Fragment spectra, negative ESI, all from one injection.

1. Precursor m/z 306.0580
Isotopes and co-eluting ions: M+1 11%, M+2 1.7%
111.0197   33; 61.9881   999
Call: The ion is best explained as C9H12N3O9-. It comes off at 2.8 min. CE 35.

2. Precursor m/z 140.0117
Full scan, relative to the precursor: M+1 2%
96.9694   75 "H2O4P-"; 78.9588   999 "O3P-"
Call: Ion formula C2H7NO4P-; adduct and structure open. May be an in-source fragment. It comes off at 0.7 min. CE 35.

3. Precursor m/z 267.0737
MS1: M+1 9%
267.0733   864 "C10H11N4O5- (precursor)"; 249.9965   65; 186.0247   75; 177.0415   177 "C7H5N4O2-"; 151.0259   999 "C5H3N4O2-";
150.0184   75; 135.0308   109 "C5H3N4O-"; 134.0356   409 "C6H4N3O-"; 108.0202   77 "C4H2N3O-"; 107.0595   56;
102.9930   64; 79.9570   79; 58.9619   72; 58.0810   55
Call: Ion C10H11N4O5-, likely [M-H]- of C10H12N4O5; structure open. It comes off at 4.8 min. CE 35.
Ranked candidates for C10H12N4O5 [M-H]-: O=c1[nH]c2cn(C3CC(O)C(CO)O3)c(=O)nc2[nH]1, p=13%; O=c1[nH]c(=O)c2ncn(C3CC(O)C(CO)O3)c2[nH]1, p=9%; O=c1ncc2[nH]c(=O)n(C3CC(O)C(CO)O3)c2[nH]1, p=8%; O=c1[nH]c(=O)n(C2CC(O)C(CO)O2)c2nc[nH]c12, p=8%; O=c1[nH]c2ncn(C3CC(O)C(CO)O3)c(=O)c2[nH]1, p=8%; something else, p=54%

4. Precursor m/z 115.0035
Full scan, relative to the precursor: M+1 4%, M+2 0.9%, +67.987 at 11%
115.0034   143 "C4H3O4- (precursor)"; 97.9311   207; 71.0136   999 "C3H3O2-"
Call: Ion formula C4H3O4-; adduct and structure open. May be an in-source fragment. It comes off at 2.2 min. CE 35.

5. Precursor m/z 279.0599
279.0595   36 "C10H12N2NaO6- (precursor)"; 243.0622   85 "C9H11N2O6-"; 151.0259   54; 128.0351   999 "C5H6NO3-"; 111.0198   65 "C4H3N2O2-";
110.0245   50 "C5H4NO2-"
Call: Ion formula C10H12N2NaO6-; adduct and structure open. Another ion of the same compound would help confirm this. It comes off at 2.0 min. CE 35.

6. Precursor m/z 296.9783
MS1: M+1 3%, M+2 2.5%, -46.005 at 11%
199.0375   146; 199.0011   164 "C4H8O7P-"; 96.9693   999 "H2O4P-"; 96.9599   143; 78.9588   314 "O3P-";
62.9639   83
Call: Ion formula C4H11O11P2-; adduct and structure open. It comes off at 1.0 min. CE 35.

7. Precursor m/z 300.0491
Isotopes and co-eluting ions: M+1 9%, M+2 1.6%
300.0499   111 "C8H15NO9P- (precursor)"; 199.0013   47 "C4H8O7P-"; 138.9799   42 "C2H4O5P-"; 96.9694   719 "H2O4P-"; 78.9588   999 "O3P-"
Call: Ion formula C8H15NO9P-; adduct and structure open. It comes off at 1.0 min. CE 35.

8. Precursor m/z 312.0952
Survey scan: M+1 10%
134.0469   999 "C5H4N5-"; 126.0219   36
Call: Ion formula C11H14N5O6-; adduct and structure open. It comes off at 2.9 min. CE 35.

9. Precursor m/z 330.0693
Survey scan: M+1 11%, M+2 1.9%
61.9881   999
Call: The ion is best explained as C10H12N5O8-. It comes off at 3.4 min. CE 35.

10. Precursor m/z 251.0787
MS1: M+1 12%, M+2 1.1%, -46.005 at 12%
251.0784   341 "C10H11N4O4- (precursor)"; 161.0468   101 "C7H5N4O-"; 135.0309   999 "C5H3N4O- from *n1cnc2c(=O)[nH]cnc21"; 108.0199   34 "C4H2N3O-"; 92.0253   68 "C4H2N3-"
Call: Putatively Deoxyinosine (C10H12N4O4, [M-H]-): O=c1[nH]cnc2c1ncn2C1CC(O)C(CO)O1. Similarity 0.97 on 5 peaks. It comes off at 4.1 min. CE 35.

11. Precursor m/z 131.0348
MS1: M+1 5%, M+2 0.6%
131.0348   185 "C5H7O4- (precursor)"; 113.0240   65 "C5H5O3-"; 100.9334   385; 99.9256   31; 87.0449   999 "C4H7O2-";
85.0657   41; 69.0343   160 "C4H5O-"
Call: Ion formula C5H7O4-; adduct and structure open. Likely class: Fatty Acyls. It comes off at 4.0 min. CE 35.

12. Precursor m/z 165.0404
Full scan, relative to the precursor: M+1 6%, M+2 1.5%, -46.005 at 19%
165.0401   360 "C5H9O6- (precursor)"; 147.0294   33; 129.0191   105 "C5H5O4-"; 121.0654   31; 119.0500   37;
101.0241   32; 99.0085   102 "C4H3O3-"; 96.9694   120; 87.0085   51 "C3H3O3-"; 78.9588   120;
75.0085   999 "C2H3O3-"; 72.9929   64 "C2HO3-"; 71.0135   136 "C3H3O2-"; 59.0135   188 "C2H3O2-"; 57.0344   41 "C3H5O-"
Call: Ion formula C5H9O6-; adduct and structure open. It comes off at 0.8 min. CE 35.

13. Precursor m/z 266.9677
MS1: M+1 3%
168.9904   99 "C3H6O6P-"; 96.9693   999 "H2O4P-"; 96.9598   297; 87.0085   132 "C3H3O3-"; 78.9588   321 "O3P-"
Call: Ion C3H9O10P2-, likely [M-H]- of C3H10O10P2; structure open. It comes off at 1.0 min. CE 35.
Ranked candidates for C3H10O10P2 [M-H]-: (1,2-dihydroxy-3-phosphonooxypropyl) dihydrogen phosphate, O=P(O)(O)OCC(O)C(O)OP(=O)(O)O, p=24%; O=P(O)(O)OCC(O)(O)COP(=O)(O)O (in silico), p=7%; something else, p=69%

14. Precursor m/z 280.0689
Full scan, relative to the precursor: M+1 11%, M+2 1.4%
151.0259   999 "C5H3N4O2-"; 129.0383   46; 128.0349   77 "C5H6NO3-"; 108.0200   158 "C4H2N3O-"
Call: Ion C10H10N5O5-, likely [M-H]- of C10H11N5O5; structure open. It comes off at 2.0 min. CE 35.

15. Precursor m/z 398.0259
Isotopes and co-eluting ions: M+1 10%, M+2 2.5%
300.0488   911 "C8H15NO9P-"; 282.0385   33; 202.9323   45; 199.0010   129 "C4H8O7P-"; 138.9799   41 "C2H4O5P-";
96.9693   925 "H2O4P-"; 78.9588   999 "O3P-"
Call: Ion formula C8H18NO13P2-; adduct and structure open. It comes off at 1.0 min. CE 35.

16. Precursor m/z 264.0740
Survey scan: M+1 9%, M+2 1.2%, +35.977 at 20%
135.0309   221 "C5H3N4O-"; 128.0350   999 "C5H6NO3-"; 92.0251   62 "C4H2N3-"
Call: Ion formula C10H10N5O4-; adduct and structure open. Likely class: Carboxylic acids and derivatives. It comes off at 1.9 min. CE 35.

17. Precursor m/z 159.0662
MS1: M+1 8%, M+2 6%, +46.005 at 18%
159.0660   368 "C7H11O4- (precursor)"; 130.9834   234; 130.9070   91; 123.0447   81 "C7H7O2-"; 121.0291   218;
116.9285   87; 115.0762   151 "C6H11O2-"; 114.9338   351; 102.9885   245; 101.0242   151 "C4H5O3-";
97.0657   823 "C6H9O-"; 83.0501   150 "C5H7O-"; 69.0345   165 "C4H5O-"; 59.0136   201 "C2H3O2-"; 58.8881   73;
57.0343   999 "C3H5O-"
Call: Ion formula C7H11O4-; adduct and structure open. It comes off at 4.5 min. CE 35.

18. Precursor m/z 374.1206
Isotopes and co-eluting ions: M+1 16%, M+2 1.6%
243.0625   32; 130.0507   999 "C5H8NO3-"; 88.0401   785 "C3H6NO2-"
Call: Ion C14H20N3O9-; neutral C14H21N3O9, RDBE 6; structure open. It comes off at 2.5 min. CE 35.

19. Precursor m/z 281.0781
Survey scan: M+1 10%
281.0777   649 "C12H13N2O6- (precursor)"; 264.0513   75 "C12H10NO6-"; 263.0670   353 "C12H11N2O5-"; 237.0875   154 "C11H13N2O4-"; 219.0773   252 "C11H11N2O3-";
216.9225   101; 205.7866   51; 193.0981   97 "C10H13N2O2-"; 176.0715   116 "C10H10NO2-"; 175.0880   80 "C10H11N2O-";
162.0557   100 "C9H8NO2-"; 152.0351   716 "C7H6NO3-"; 134.0606   59 "C8H8NO-"; 134.0246   92 "C7H4NO2-"; 128.0351   693 "C5H6NO3-";
108.0452   999 "C6H6NO-"; 107.0375   174 "C6H5NO-•"; 74.0245   147 "C2H4NO2-"
Call: Ion formula C12H13N2O6-; adduct and structure open. It comes off at 4.7 min. CE 35.

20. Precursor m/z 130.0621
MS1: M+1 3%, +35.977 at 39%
88.0401   999 "C3H6NO2-"
Call: Ion C4H8N3O2-, likely [M-H]- of C4H9N3O2; structure open. It comes off at 0.8 min. CE 35.
Ranked candidates for C4H9N3O2 [M-H]-: Creatine, CN(CC(=O)O)C(=N)N, p=38%; something else, p=62%

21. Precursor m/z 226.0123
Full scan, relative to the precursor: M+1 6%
135.9017   93; 128.0350   122 "C5H6NO3-"; 96.9693   999 "H2O4P-"; 91.9118   110; 78.9588   577 "O3P-"
Call: Ion C5H9NO7P-, likely [M-H]- of C5H10NO7P; structure open. Likely class: Carboxylic acids and derivatives. It comes off at 2.0 min. CE 35.
Ranked candidates for C5H10NO7P [M-H]-: gamma-Glutamyl phosphate, NC(CCC(=O)OP(=O)(O)O)C(=O)O, p=29%; something else, p=71%

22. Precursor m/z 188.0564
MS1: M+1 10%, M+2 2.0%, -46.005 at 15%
188.0562   128 "C7H10NO5- (precursor)"; 152.0292   160; 150.0034   132; 149.9948   177; 149.9847   234;
149.9754   130; 149.9670   121; 149.9489   112; 144.0664   267 "C6H10NO3-"; 143.8987   231;
128.0350   925 "C5H6NO3-"; 102.0558   999 "C4H8NO2-"; 100.0765   233 "C5H10NO-"; 84.0451   130 "C4H6NO-"; 59.0136   584 "C2H3O2-";
58.0296   190 "C2H4NO-"; 57.9754   170
Call: Ion formula C7H10NO5-; adduct and structure open. It comes off at 2.3 min. CE 35.

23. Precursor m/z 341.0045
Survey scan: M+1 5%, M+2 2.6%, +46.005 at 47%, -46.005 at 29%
259.0223   177 "C6H12O9P-"; 96.9694   999 "H2O4P-"; 78.9588   293 "O3P-"
Call: Ion formula C6H15O12P2-; adduct and structure open. It comes off at 1.2 min. CE 35.

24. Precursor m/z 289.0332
243.0621   404; 200.0563   129; 152.0350   68; 140.0350   35; 111.0197   226;
110.0245   310; 96.9694   999 "H2O4P-"; 82.0296   85; 78.9588   311 "O3P-"; 66.0347   36
Call: Ion C7H14O10P-, likely [M-H]- of C7H15O10P; structure open. Likely class: Organooxygen compounds. It comes off at 1.4 min. CE 35.
Ranked candidates for C7H15O10P [M-H]-: Sedoheptulose 7-phosphate, O=C(CO)C(O)C(O)C(O)C(O)COP(=O)(O)O, p=30%; O=P(O)(O)OCC1OC(O)(CO)C(O)C(O)C1O, p=3%; something else, p=67%

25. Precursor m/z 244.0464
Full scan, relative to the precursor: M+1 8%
128.0350   999 "C5H6NO3-"; 115.0035   210 "C4H3O4-"; 110.0246   42 "C5H4NO2-"; 71.0135   127 "C3H3O2-"
Call: Ion formula C9H10NO7-; adduct and structure open. It comes off at 2.1 min. CE 35.

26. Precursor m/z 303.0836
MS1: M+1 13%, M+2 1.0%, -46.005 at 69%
257.0778   999 "C10H13N2O6-"; 167.0461   189 "C7H7N2O3-"; 145.9304   79; 125.0353   464 "C5H5N2O2- from *n1cc(C)c(=O)[nH]c1=O"; 124.0401   221 "C6H6NO2-";
101.9406   82; 96.0451   46; 80.0503   39
Call: [M+HCOO]-, C10H14N2O6, Cc1cn(C2OC(CO)C(O)C2O)c(=O)[nH]c1=O, 5-Methyluridine [level 2]. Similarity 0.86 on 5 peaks. It comes off at 4.2 min. CE 35.

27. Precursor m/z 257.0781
221.8423   90; 219.8454   42; 128.0350   999 "C5H6NO3-"
Call: Ion formula C10H13N2O6-; adduct and structure open. It comes off at 2.0 min. CE 35.

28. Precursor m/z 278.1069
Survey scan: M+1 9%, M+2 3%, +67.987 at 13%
278.1061   62 "C11H20NO5S- (precursor)"; 191.0745   999 "C8H15O3S-"; 150.0024   37; 149.9941   41; 149.9863   70 "C3H4NO4S-";
149.9779   43; 147.0482   76 "C6H11O2S-"; 143.0715   44 "C7H11O3-"; 99.0271   55 "C5H7S-"
Call: Ion C11H20NO5S-, likely [M-H]- of C11H21NO5S; structure open. It comes off at 4.8 min. CE 35.

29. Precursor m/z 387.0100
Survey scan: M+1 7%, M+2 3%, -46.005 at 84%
289.0329   333 "C7H14O10P-"; 199.0012   46 "C4H8O7P-"; 191.0194   31; 96.9693   999 "H2O4P-"; 87.0085   34;
78.9588   164 "O3P-"
Call: Ion formula C7H17O14P2-; adduct and structure open. Another ion of the same compound would help confirm this. It comes off at 1.0 min. CE 35.

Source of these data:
Organism: Homo sapiens
Mass spectrometer: Thermo Fusion Tribrid Orbitrap
Study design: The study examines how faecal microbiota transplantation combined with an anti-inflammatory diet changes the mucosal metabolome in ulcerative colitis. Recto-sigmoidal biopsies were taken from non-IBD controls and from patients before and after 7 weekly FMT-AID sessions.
Material: colon biopsy
Clinical group: ulcerative colitis
Treatment: before FMT-AID
This injection: chromatography: Reversed phase; ACQUITY UPLC CSH C18 (100 x 1 mm, 1.7 um); factor: Pre-FMT
Title: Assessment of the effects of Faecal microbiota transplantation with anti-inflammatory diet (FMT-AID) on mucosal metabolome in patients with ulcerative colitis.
